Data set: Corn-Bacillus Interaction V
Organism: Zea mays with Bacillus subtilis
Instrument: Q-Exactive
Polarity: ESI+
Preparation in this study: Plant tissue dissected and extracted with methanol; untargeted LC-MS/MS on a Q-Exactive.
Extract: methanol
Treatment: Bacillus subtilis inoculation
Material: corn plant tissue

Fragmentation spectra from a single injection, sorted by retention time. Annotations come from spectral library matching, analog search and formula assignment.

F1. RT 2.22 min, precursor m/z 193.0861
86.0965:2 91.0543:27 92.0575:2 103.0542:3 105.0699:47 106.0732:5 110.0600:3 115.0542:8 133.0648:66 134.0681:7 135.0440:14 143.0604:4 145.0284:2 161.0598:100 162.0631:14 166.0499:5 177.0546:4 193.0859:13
Ion formula C11H13O3+; adduct and structure open. Class: Phenols. Possibly formed in the source. Estimated probability 1.00.
Assigned peaks: 193.0859 C11H13O3+ precursor | 161.0598 C10H9O2+ (loss of CH4O) | 135.0440 C8H7O2+ (loss of C3H6O) | 133.0648 C9H9O+ (loss of C2H4O2) | 115.0542 C9H7+ (loss of C2H6O3) | 105.0699 C8H9+ (loss of C3H4O3) | 91.0543 C7H7+ (loss of C4H6O3)

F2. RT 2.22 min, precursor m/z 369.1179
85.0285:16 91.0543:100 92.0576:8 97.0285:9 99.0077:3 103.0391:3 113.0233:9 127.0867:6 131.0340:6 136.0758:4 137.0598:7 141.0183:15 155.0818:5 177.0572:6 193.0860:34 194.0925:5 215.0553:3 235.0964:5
Ion formula C17H21O9+; adduct and structure open. Class: Organooxygen compounds. Estimated probability 0.98.
Assigned peaks: 235.0964 C13H15O4+ (loss of C4H6O5) | 193.0860 C11H13O3+ (loss of C6H8O6) | 141.0183 C6H5O4+ | 137.0598 C8H9O2+ | 131.0340 C5H7O4+ | 113.0233 C5H5O3+ | 97.0285 C5H5O2+ | 91.0543 C7H7+ | 85.0285 C4H5O2+

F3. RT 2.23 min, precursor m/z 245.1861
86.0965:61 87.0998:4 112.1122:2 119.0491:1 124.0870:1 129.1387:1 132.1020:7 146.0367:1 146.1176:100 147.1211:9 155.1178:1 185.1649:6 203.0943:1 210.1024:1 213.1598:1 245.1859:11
Likely formula C12H24N2O3 ([M+H]+, ion C12H25N2O3+). Class: Carboxylic acids and derivatives. Estimated probability 0.99.
Assigned peaks: 245.1859 C12H25N2O3+ precursor | 185.1649 C10H21N2O+ (loss of C2H4O2) | 146.1176 C7H16NO2+ (loss of C5H9NO) | 132.1020 C6H14NO2+ (loss of C6H11NO) | 86.0965 C5H12N+ (loss of C7H13NO3)

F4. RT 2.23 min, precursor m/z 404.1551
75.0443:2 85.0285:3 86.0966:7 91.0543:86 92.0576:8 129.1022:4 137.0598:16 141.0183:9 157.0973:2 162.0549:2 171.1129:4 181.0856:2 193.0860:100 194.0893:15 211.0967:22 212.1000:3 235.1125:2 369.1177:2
Likely formula C17H22O10 ([M+NH4]+, ion C17H26NO10+). Class: Organooxygen compounds. Estimated probability 0.99.
Assigned peaks: 211.0967 C11H15O4+ (loss of C6H11NO6) | 193.0860 C11H13O3+ | 141.0183 C6H5O4+ | 137.0598 C8H9O2+ | 91.0543 C7H7+

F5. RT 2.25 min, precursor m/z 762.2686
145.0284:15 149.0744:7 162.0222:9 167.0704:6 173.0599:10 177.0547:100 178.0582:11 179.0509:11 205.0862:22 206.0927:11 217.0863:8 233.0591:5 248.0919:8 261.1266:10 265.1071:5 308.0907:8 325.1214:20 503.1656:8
Not annotated.

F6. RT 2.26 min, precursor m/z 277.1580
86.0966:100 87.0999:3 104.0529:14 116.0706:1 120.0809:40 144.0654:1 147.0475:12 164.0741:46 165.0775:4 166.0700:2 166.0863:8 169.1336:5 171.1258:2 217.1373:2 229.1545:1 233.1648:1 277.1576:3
Likely formula C12H24N2O3S ([M+H]+, ion C12H25N2O3S+). Class: Carboxylic acids and derivatives. Estimated probability 0.98.
Ranked candidates for C12H24N2O3S [M+H]+: COC(=O)C(CCSC)NC(=O)C(N)CC(C)C (in silico): 0.12 | other: 0.88
Assigned peaks: 277.1576 C12H25N2O3S+ precursor | 169.1336 C9H17N2O+ (loss of C3H8O2S) | 166.0863 C9H12NO2+ (loss of C3H13NOS) | 164.0741 C6H14NO2S+ (loss of C6H11NO) | 147.0475 C6H11O2S+ (loss of C6H14N2O) | 120.0809 C8H10N+ (loss of C4H15NO3S) | 104.0529 C4H10NS+ (loss of C8H15NO3) | 86.0966 C5H12N+ (loss of C7H13NO3S)

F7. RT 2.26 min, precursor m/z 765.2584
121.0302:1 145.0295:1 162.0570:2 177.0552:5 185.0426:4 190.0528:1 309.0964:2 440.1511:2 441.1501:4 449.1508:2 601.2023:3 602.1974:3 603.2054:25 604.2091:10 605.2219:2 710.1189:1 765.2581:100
Tentative: Eleutheroside E (C34H46O18, [M+Na]+), COc1cc(C2OCC3C(c4cc(OC)c(OC5OC(CO)C(O)C(O)C5O)c(OC)c4)OCC23)cc(OC)c1OC1OC(CO)C(O)C(O)C1O, or a close isomer. Compound class: Lignan glycosides.
Assigned peaks: 765.2581 C34H46NaO18+ precursor | 603.2054 C28H36NaO13+ (loss of C6H10O5) | 602.1974 C28H35NaO13+• | 441.1501 C22H26NaO8+ | 185.0426 C6H10NaO5+

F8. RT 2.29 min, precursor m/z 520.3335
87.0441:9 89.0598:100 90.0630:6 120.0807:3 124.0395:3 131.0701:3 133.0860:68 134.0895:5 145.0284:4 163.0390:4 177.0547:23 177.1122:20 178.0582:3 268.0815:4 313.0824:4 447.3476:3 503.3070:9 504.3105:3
Tentative: undecaethylene glycol (C22H46O12, [M+NH4]+), OCCOCCOCCOCCOCCOCCOCCOCCOCCOCCOCCO, or a close isomer. Compound class: Organic oxygen compounds > Organooxygen compounds.
Assigned peaks: 503.3070 C22H47O12+ (loss of NH3) | 177.1122 C8H17O4+ | 133.0860 C6H13O3+ | 131.0701 C6H11O3+ | 89.0598 C4H9O2+ | 87.0441 C4H7O2+

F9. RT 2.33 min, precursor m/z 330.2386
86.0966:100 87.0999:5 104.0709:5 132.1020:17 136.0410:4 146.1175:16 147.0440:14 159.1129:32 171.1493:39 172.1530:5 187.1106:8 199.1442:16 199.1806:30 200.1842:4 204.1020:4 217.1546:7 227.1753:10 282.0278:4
Likely formula C16H31N3O4 ([M+H]+, ion C16H32N3O4+). Estimated probability 1.00.
Assigned peaks: 227.1753 C12H23N2O2+ (loss of C4H9NO2) | 217.1546 C10H21N2O3+ (loss of C6H11NO) | 199.1806 C11H23N2O+ (loss of C5H9NO3) | 199.1442 C10H19N2O2+ (loss of C6H13NO2) | 187.1106 C13H15O+ (loss of C3H17N3O3) | 171.1493 C9H19N2O+ (loss of C7H13NO3) | 159.1129 C7H15N2O2+ (loss of C9H17NO2) | 147.0440 C9H7O2+ (loss of C7H25N3O2) | 146.1175 C7H16NO2+ (loss of C9H16N2O2) | 132.1020 C6H14NO2+ (loss of C10H18N2O2) | 104.0709 C4H10NO2+ | 86.0966 C5H12N+

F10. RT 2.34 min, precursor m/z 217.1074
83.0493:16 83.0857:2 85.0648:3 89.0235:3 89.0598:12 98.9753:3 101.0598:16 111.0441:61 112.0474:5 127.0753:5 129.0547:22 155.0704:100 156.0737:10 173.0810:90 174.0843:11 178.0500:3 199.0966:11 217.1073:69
Ion formula C10H17O5+; adduct and structure open. Estimated probability 0.99.
Assigned peaks: 217.1073 C10H17O5+ precursor | 199.0966 C10H15O4+ (loss of H2O) | 173.0810 C8H13O4+ (loss of C2H4O) | 155.0704 C8H11O3+ (loss of C2H6O2) | 129.0547 C6H9O3+ (loss of C4H8O2) | 127.0753 C7H11O2+ (loss of C3H6O3) | 111.0441 C6H7O2+ (loss of C4H10O3) | 101.0598 C5H9O2+ (loss of C5H8O3) | 89.0598 C4H9O2+ (loss of C6H8O3) | 83.0493 C5H7O+ (loss of C5H10O4)

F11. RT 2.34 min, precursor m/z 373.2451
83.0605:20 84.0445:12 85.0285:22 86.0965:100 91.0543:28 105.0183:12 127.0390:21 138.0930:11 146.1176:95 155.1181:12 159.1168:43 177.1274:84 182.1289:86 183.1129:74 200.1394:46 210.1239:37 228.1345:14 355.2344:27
Likely formula C17H32N4O5 ([M+H]+, ion C17H33N4O5+). Class: Polypeptides. Estimated probability 0.94.
Assigned peaks: 355.2344 C17H31N4O4+ (loss of H2O) | 228.1345 C10H18N3O3+ (loss of C7H15NO2) | 210.1239 C10H16N3O2+ (loss of C7H17NO3) | 200.1394 C9H18N3O2+ (loss of C8H15NO3) | 183.1129 C9H15N2O2+ (loss of C8H18N2O3) | 182.1289 C9H16N3O+ (loss of C8H17NO4) | 177.1274 C12H17O+ (loss of C5H16N4O4) | 159.1168 C12H15+ | 155.1181 C8H15N2O+ | 146.1176 C7H16NO2+ | 127.0390 C6H7O3+ | 105.0183 C3H5O4+ | 91.0543 C7H7+ | 86.0965 C5H12N+ | 85.0285 C4H5O2+ | 84.0445 C4H6NO+ | 83.0605 C4H7N2+

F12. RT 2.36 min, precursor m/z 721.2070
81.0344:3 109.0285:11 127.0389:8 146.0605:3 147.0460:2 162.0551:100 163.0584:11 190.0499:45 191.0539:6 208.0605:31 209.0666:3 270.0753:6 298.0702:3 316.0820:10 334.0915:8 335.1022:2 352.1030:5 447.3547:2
Not annotated.

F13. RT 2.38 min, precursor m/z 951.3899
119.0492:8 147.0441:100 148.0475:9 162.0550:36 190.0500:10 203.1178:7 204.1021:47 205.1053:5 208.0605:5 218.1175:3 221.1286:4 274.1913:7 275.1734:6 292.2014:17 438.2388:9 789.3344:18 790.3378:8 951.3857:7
No confident match or formula.

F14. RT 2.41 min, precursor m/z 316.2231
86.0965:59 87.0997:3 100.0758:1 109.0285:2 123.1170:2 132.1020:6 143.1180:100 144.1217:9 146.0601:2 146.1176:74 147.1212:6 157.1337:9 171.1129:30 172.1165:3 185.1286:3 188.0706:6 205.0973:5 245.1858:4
Likely formula C15H29N3O4 ([M+H]+, ion C15H30N3O4+). Estimated probability 0.98.
Assigned peaks: 171.1129 C8H15N2O2+ (loss of C7H15NO2) | 157.1337 C8H17N2O+ (loss of C7H13NO3) | 146.1176 C7H16NO2+ (loss of C8H14N2O2) | 143.1180 C7H15N2O+ (loss of C8H15NO3) | 132.1020 C6H14NO2+ (loss of C9H16N2O2) | 86.0965 C5H12N+

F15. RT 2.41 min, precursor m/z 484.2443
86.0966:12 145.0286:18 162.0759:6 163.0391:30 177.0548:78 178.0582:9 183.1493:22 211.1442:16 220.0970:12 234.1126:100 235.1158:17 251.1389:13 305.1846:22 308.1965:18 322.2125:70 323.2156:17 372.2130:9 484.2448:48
Ion formula C26H34N3O6+; adduct and structure open. Estimated probability 1.00.
Assigned peaks: 484.2448 C26H34N3O6+ precursor | 322.2125 C17H28N3O3+ (loss of C9H6O3) | 308.1965 C16H26N3O3+ (loss of C10H8O3) | 305.1846 C17H25N2O3+ (loss of C9H9NO3) | 251.1389 C13H19N2O3+ | 234.1126 C13H16NO3+ | 220.0970 C12H14NO3+ | 211.1442 C11H19N2O2+ | 183.1493 C10H19N2O+ | 177.0548 C10H9O3+ | 163.0391 C9H7O3+ | 162.0759 C6H12NO4+ | 145.0286 C9H5O2+ | 86.0966 C5H12N+

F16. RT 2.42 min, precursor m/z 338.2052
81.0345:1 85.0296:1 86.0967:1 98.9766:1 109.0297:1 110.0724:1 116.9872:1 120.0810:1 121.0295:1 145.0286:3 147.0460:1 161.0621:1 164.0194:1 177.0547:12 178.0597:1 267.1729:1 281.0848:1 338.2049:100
Likely formula C15H29N3O4 ([M+Na]+, ion C15H29N3NaO4+). Another ion of the same compound would help confirm this. Estimated probability 0.92.
Assigned peaks: 338.2049 C15H29N3NaO4+ precursor | 177.0547 C10H9O3+ (loss of C5H20N3NaO) | 145.0286 C9H5O2+ (loss of C6H24N3NaO2) | 121.0295 C7H5O2+ | 120.0810 C8H10N+ | 86.0967 C5H12N+ | 81.0345 C5H5O+

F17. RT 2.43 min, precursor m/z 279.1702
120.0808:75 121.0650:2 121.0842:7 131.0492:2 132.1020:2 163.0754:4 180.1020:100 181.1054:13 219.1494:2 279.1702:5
Likely formula C15H22N2O3 ([M+H]+, ion C15H23N2O3+). Class: Carboxylic acids and derivatives. Estimated probability 0.97.
Ranked candidates for C15H22N2O3 [M+H]+: COC(=O)C(Cc1ccccc1)NC(=O)C(N)C(C)C: 0.19 | other: 0.81
Assigned peaks: 279.1702 C15H23N2O3+ precursor | 180.1020 C10H14NO2+ (loss of C5H9NO) | 120.0808 C8H10N+ (loss of C7H13NO3)

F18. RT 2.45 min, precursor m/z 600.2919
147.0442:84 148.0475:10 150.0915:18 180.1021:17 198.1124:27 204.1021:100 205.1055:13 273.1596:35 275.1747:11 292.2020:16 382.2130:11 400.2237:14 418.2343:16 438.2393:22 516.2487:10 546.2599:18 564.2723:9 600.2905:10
Likely formula C31H41N3O9 ([M+H]+, ion C31H42N3O9+). Estimated probability 0.94.
Ranked candidates for C31H41N3O9 [M+H]+: O=C(C=Cc1ccc(O)cc1)NCCCN(CCCCNCC(=O)C(O)C(O)C(O)CO)C(=O)C=Cc1ccc(O)cc1 (in silico): 0.14 | other: 0.86
Assigned peaks: 600.2905 C31H42N3O9+ precursor | 564.2723 C31H38N3O7+ (loss of 2 H2O) | 546.2599 C31H36N3O6+ (loss of 3 H2O) | 516.2487 C30H34N3O5+ (loss of CH8O4) | 438.2393 C25H32N3O4+ (loss of C6H10O5) | 418.2343 C22H32N3O5+ (loss of C9H10O4) | 400.2237 C22H30N3O4+ | 382.2130 C22H28N3O3+ | 292.2020 C16H26N3O2+ | 275.1747 C16H23N2O2+ | 273.1596 C16H21N2O2+ | 204.1021 C12H14NO2+ | 198.1124 C10H16NO3+ | 180.1021 C10H14NO2+ | 150.0915 C9H12NO+ | 147.0442 C9H7O2+

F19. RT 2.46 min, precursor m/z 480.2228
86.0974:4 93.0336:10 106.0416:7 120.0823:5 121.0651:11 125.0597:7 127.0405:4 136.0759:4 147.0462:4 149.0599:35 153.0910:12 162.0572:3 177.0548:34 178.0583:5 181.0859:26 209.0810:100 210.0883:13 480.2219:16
Likely formula C24H30O9 ([M+NH4]+, ion C24H34NO9+). Estimated probability 0.95.
Assigned peaks: 480.2219 C24H34NO9+ precursor | 210.0883 C11H14O4+• | 209.0810 C11H13O4+ | 181.0859 C10H13O3+ | 177.0548 C10H9O3+ | 153.0910 C9H13O2+ | 149.0599 C9H9O2+ | 125.0597 C7H9O2+ | 121.0651 C8H9O+ | 93.0336 C6H5O+

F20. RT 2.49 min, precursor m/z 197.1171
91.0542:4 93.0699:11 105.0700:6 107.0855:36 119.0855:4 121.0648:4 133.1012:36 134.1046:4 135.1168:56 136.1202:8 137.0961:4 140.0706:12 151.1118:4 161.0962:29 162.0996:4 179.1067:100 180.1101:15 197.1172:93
Putatively Loliolide (C11H16O3, [M+H]+): CC1(C)CC(O)CC2(C)OC(=O)C=C12. (Benzofurans).
Assigned peaks: 197.1172 C11H17O3+ precursor | 179.1067 C11H15O2+ (loss of H2O) | 161.0962 C11H13O+ (loss of 2 H2O) | 151.1118 C10H15O+ (loss of CH2O2) | 137.0961 C9H13O+ (loss of C2H4O2) | 135.1168 C10H15+ (loss of CH2O3) | 133.1012 C10H13+ (loss of CH2O2 + H2O) | 121.0648 C8H9O+ (loss of C3H8O2) | 119.0855 C9H11+ (loss of C2H6O3) | 107.0855 C8H11+ (loss of C3H6O3) | 105.0700 C8H9+ (loss of C3H8O3) | 93.0699 C7H9+ (loss of C4H8O3) | 91.0542 C7H7+ (loss of C4H10O3)

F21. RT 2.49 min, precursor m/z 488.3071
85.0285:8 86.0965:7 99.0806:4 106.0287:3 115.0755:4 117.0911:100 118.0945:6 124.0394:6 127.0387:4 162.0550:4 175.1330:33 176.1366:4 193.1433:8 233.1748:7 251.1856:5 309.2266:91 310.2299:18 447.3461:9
Likely formula C21H42O11 ([M+NH4]+, ion C21H46NO11+). Estimated probability 0.99.
Ranked candidates for C21H42O11 [M+NH4]+: CC(O)COC(C)COC(C)COC(C)COC(C)COC1OC(CO)C(O)C(O)C1O (in silico): 0.07 | CC(CO)OCC(C)OCC(C)OCC(C)OCC(C)OC1OC(CO)C(O)C(O)C1O (in silico): 0.06 | other: 0.87
Assigned peaks: 309.2266 C15H33O6+ (loss of C6H13NO5) | 251.1856 C12H27O5+ | 233.1748 C12H25O4+ | 193.1433 C9H21O4+ | 175.1330 C9H19O3+ | 162.0550 C9H8NO2+ | 127.0387 C6H7O3+ | 117.0911 C6H13O2+ | 115.0755 C6H11O2+ | 99.0806 C6H11O+ | 85.0285 C4H5O2+

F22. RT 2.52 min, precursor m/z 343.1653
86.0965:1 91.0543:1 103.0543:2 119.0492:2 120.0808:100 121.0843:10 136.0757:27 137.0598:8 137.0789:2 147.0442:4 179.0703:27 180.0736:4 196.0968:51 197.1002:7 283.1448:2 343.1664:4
Likely formula C19H22N2O4 ([M+H]+, ion C19H23N2O4+). Class: Carboxylic acids and derivatives. Estimated probability 0.97.
Ranked candidates for C19H22N2O4 [M+H]+: COC(=O)C(Cc1ccc(O)cc1)NC(=O)C(N)Cc1ccccc1 (in silico): 0.19 | other: 0.81
Assigned peaks: 343.1664 C19H23N2O4+ precursor | 196.0968 C10H14NO3+ (loss of C9H9NO) | 179.0703 C10H11O3+ (loss of C9H12N2O) | 147.0442 C9H7O2+ (loss of C10H16N2O2) | 137.0598 C8H9O2+ | 136.0757 C8H10NO+ | 120.0808 C8H10N+

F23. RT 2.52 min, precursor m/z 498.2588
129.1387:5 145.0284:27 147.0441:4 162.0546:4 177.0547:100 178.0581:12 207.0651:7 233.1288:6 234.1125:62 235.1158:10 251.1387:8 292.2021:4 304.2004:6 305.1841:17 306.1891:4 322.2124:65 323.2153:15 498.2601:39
Tentative: Di-feruloyl-spermidine (C27H35N3O6, [M+H]+), C(CCCNCCCNC(=O)C=Cc1ccc(O)c(OC)c1)NC(=O)C=Cc1ccc(O)c(OC)c1, or a close isomer. (Benzenoids > Phenols).
Assigned peaks: 498.2601 C27H36N3O6+ precursor | 322.2124 C17H28N3O3+ (loss of C10H8O3) | 234.1125 C13H16NO3+ | 177.0547 C10H9O3+ | 145.0284 C9H5O2+

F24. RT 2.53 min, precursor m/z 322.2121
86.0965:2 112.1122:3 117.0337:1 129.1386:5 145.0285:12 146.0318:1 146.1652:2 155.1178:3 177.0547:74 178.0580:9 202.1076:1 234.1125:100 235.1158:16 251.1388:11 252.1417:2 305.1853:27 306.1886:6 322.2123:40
Ion formula C17H28N3O3+; adduct and structure open. Class: Phenols. Estimated probability 0.99.
Assigned peaks: 322.2123 C17H28N3O3+ precursor | 305.1853 C17H25N2O3+ (loss of NH3) | 251.1388 C13H19N2O3+ (loss of C4H9N) | 234.1125 C13H16NO3+ (loss of C4H12N2) | 177.0547 C10H9O3+ (loss of C7H19N3) | 145.0285 C9H5O2+ (loss of C8H23N3O) | 129.1386 C7H17N2+ (loss of C10H11NO3)

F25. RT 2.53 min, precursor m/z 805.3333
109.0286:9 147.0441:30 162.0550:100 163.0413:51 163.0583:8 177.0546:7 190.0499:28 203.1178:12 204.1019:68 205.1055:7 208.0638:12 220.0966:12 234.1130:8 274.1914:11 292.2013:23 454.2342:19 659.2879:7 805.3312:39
No annotation.

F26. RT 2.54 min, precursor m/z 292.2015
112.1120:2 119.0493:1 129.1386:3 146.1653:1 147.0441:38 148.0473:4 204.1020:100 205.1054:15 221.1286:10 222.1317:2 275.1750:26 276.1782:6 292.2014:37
Ion formula C16H26N3O2+; adduct and structure open. Estimated probability 1.00.
Assigned peaks: 292.2014 C16H26N3O2+ precursor | 275.1750 C16H23N2O2+ (loss of NH3) | 221.1286 C12H17N2O2+ (loss of C4H9N) | 204.1020 C12H14NO2+ (loss of C4H12N2) | 147.0441 C9H7O2+ (loss of C7H19N3)

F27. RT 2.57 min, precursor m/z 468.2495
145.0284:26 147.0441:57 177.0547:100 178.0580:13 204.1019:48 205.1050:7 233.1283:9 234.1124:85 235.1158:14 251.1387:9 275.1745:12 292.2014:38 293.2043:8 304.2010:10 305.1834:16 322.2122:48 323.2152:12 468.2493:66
Ion formula C26H34N3O5+; adduct and structure open. Class: Cinnamic acids and derivatives. Estimated probability 1.00.
Assigned peaks: 468.2493 C26H34N3O5+ precursor | 322.2122 C17H28N3O3+ (loss of C9H6O2) | 304.2010 C17H26N3O2+ (loss of C9H8O3) | 292.2014 C16H26N3O2+ (loss of C10H8O3) | 275.1745 C16H23N2O2+ (loss of C10H11NO3) | 251.1387 C13H19N2O3+ | 234.1124 C13H16NO3+ | 233.1283 C13H17N2O2+ | 204.1019 C12H14NO2+ | 177.0547 C10H9O3+ | 147.0441 C9H7O2+ | 145.0284 C9H5O2+

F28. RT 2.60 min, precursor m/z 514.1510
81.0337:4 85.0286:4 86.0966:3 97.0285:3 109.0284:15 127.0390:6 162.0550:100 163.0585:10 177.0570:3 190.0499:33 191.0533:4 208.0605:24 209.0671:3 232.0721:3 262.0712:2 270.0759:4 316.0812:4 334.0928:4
Unassigned.

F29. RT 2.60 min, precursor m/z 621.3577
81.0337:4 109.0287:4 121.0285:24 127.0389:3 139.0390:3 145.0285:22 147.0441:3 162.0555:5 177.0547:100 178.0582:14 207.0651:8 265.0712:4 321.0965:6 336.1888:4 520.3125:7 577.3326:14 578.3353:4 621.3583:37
No confident match or formula.
